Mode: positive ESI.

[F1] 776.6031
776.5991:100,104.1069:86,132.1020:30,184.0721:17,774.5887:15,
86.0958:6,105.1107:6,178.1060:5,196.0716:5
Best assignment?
Tentative composition C46H82NO8+. tR 1301 s.
Annotated peaks: 86.0958 C5H12N+; 104.1069 C5H14NO+; 132.1020 C6H14NO2+; 776.5991 precursor

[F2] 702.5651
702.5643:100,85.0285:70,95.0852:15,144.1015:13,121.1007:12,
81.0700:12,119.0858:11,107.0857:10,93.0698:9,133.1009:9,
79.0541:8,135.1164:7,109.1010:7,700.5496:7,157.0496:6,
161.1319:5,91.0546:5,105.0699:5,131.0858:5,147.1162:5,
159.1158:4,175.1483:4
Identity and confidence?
Formula only (level 4): ion C43H76NO6+; adduct uncertain. tR 1231 s.
Annotated peaks: 79.0541 C6H7+; 81.0700 C6H9+; 85.0285 C4H5O2+; 91.0546 C7H7+; 93.0698 C7H9+; 95.0852 C7H11+; 105.0699 C8H9+; 107.0857 C8H11+; 109.1010 C8H13+; 119.0858 C9H11+; 121.1007 C9H13+; 131.0858 C10H11+; 133.1009 C10H13+; 135.1164 C10H15+; 147.1162 C11H15+; 157.0496 C7H9O4+; 159.1158 C12H15+; 161.1319 C12H17+; 175.1483 C13H19+; 702.5643 precursor

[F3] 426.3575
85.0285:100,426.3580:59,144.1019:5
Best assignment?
The ion is C25H48NO4+. (p = 1.00). tR 895 s.
Annotated peaks: 85.0285 C4H5O2+; 144.1019 C7H14NO2+; 426.3580 precursor

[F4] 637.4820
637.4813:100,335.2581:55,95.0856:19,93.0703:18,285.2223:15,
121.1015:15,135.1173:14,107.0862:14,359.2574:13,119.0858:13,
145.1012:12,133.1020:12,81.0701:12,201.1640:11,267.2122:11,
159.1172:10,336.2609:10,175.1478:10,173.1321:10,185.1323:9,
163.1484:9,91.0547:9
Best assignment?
Ion C41H65O5+, likely [M+H]+ of C41H64O5; structure open. (p = 0.92). tR 1110 s.
Annotated peaks: 81.0701 C6H9+; 91.0547 C7H7+; 93.0703 C7H9+; 95.0856 C7H11+; 107.0862 C8H11+; 119.0858 C9H11+; 121.1015 C9H13+; 133.1020 C10H13+; 135.1173 C10H15+; 145.1012 C11H13+; 159.1172 C12H15+; 163.1484 C12H19+; 173.1321 C13H17+; 175.1478 C13H19+; 185.1323 C14H17+; 201.1640 C15H21+; 285.2223 C20H29O+; 335.2581 C21H35O3+; 359.2574 C23H35O3+; 637.4813 precursor

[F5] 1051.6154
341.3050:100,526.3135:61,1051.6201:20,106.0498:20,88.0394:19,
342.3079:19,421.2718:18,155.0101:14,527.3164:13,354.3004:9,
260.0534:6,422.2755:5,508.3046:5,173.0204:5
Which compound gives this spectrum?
The ion is C48H97N2O18P2+. Likely class: Glycerophospholipids. (p = 0.95). tR 818 s.
Annotated peaks: 88.0394 C3H6NO2+; 106.0498 C3H8NO3+; 155.0101 C3H8O5P+; 173.0204 C3H10O6P+; 260.0534 C6H15NO8P+; 341.3050 C21H41O3+; 354.3004 C21H40NO3+; 421.2718 C21H42O6P+; 1051.6201 precursor

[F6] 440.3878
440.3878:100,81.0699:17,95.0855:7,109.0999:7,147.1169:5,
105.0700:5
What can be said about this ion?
The ion is C30H50NO+. (p = 0.99). tR 1255 s.
Annotated peaks: 81.0699 C6H9+; 95.0855 C7H11+; 105.0700 C8H9+; 147.1169 C11H15+; 440.3878 precursor

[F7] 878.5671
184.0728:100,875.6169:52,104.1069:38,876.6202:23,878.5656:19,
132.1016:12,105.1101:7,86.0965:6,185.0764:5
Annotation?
PC 44:12, C52H80NO8P, [M+H]+; phosphatidylcholine by its class-specific fragments. tR 1221 s.
Annotated peaks: 86.0965 C5H12N+; 104.1069 C5H14NO+; 132.1016 C6H14NO2+; 878.5656 precursor

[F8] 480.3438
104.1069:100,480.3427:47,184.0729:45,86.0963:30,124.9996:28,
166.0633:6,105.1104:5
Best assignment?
The ion is C24H51NO6P+. Likely class: Glycerophospholipids. (p = 1.00). tR 736 s.
Annotated peaks: 86.0963 C5H12N+; 104.1069 C5H14NO+; 124.9996 C2H6O4P+; 166.0633 C5H13NO3P+; 480.3427 precursor

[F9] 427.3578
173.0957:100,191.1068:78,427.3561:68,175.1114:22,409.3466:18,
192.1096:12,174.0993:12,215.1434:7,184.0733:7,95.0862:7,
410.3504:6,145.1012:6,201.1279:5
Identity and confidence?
Ion C29H47O2+, likely [M+H]+ of C29H46O2; structure open. Likely class: Steroids and steroid derivatives. (p = 0.97). tR 1082 s.
Annotated peaks: 95.0862 C7H11+; 145.1012 C11H13+; 173.0957 C12H13O+; 175.1114 C12H15O+; 191.1068 C12H15O2+; 201.1279 C14H17O+; 215.1434 C15H19O+; 409.3466 C29H45O+; 427.3561 precursor
Structure candidates for C29H46O2 [M+H]+, most likely first: CCC(CCC(C)C1CCC2C3=C(CCC21C)C1(C)CCC(O)CC1=CC3=O)C(C)C (0.31); not listed (0.69)

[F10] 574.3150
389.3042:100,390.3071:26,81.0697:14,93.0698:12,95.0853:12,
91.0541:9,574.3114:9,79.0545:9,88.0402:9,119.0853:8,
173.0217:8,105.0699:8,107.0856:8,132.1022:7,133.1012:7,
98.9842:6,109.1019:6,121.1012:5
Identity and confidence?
The ion is C28H49NO9P+. (p = 0.99). tR 764 s.
Annotated peaks: 79.0545 C6H7+; 81.0697 C6H9+; 88.0402 C3H6NO2+; 91.0541 C7H7+; 93.0698 C7H9+; 95.0853 C7H11+; 98.9842 H4O4P+; 105.0699 C8H9+; 107.0856 C8H11+; 109.1019 C8H13+; 119.0853 C9H11+; 121.1012 C9H13+; 132.1022 C6H14NO2+; 133.1012 C10H13+; 173.0217 C3H10O6P+; 389.3042 C25H41O3+; 574.3114 precursor

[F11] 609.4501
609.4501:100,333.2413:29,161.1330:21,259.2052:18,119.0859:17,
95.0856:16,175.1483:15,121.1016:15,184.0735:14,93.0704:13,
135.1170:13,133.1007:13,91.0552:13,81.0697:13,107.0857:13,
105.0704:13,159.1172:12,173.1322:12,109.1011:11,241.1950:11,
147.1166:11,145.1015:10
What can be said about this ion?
Level 4: C39H60O5 | [M+H]+. tR 1035 s.
Annotated peaks: 81.0697 C6H9+; 93.0704 C7H9+; 95.0856 C7H11+; 105.0704 C8H9+; 107.0857 C8H11+; 109.1011 C8H13+; 119.0859 C9H11+; 121.1016 C9H13+; 133.1007 C10H13+; 135.1170 C10H15+; 145.1015 C11H13+; 147.1166 C11H15+; 159.1172 C12H15+; 161.1330 C12H17+; 173.1322 C13H17+; 175.1483 C13H19+; 241.1950 C18H25+; 259.2052 C18H27O+; 333.2413 C21H33O3+; 609.4501 precursor

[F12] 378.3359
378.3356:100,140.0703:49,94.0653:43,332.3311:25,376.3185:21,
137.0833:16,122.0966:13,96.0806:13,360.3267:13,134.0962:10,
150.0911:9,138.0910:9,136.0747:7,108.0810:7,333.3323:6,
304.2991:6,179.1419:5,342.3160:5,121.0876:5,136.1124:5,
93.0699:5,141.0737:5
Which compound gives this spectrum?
Ion C24H44NO2+, likely [M+H]+ of C24H43NO2; structure open. (p = 0.87). tR 978 s.
Annotated peaks: 93.0699 C7H9+; 94.0653 C6H8N+; 96.0806 C6H10N+; 108.0810 C7H10N+; 122.0966 C8H12N+; 134.0962 C9H12N+; 136.0747 C8H10NO+; 136.1124 C9H14N+; 137.0833 C8H11NO+•; 138.0910 C8H12NO+; 140.0703 C7H10NO2+; 150.0911 C9H12NO+; 304.2991 C21H38N+; 332.3311 C23H42N+; 342.3160 C24H40N+; 360.3267 C24H42NO+; 378.3356 precursor

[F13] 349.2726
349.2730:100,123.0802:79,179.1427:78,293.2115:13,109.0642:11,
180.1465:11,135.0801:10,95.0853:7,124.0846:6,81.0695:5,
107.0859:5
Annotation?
The ion is C22H37O3+. (p = 0.99). tR 849 s.
Annotated peaks: 81.0695 C6H9+; 95.0853 C7H11+; 107.0859 C8H11+; 109.0642 C7H9O+; 123.0802 C8H11O+; 135.0801 C9H11O+; 179.1427 C12H19O+; 293.2115 C18H29O3+; 349.2730 precursor

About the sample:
Source: Orbicella faveolata
Mass spectrometer: impact II
Preparation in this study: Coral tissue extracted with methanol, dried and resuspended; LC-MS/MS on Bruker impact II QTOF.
Health: healthy (SCTLD absent)
Time: Winter
Material: coral tissue extract
Setting: ECA
Data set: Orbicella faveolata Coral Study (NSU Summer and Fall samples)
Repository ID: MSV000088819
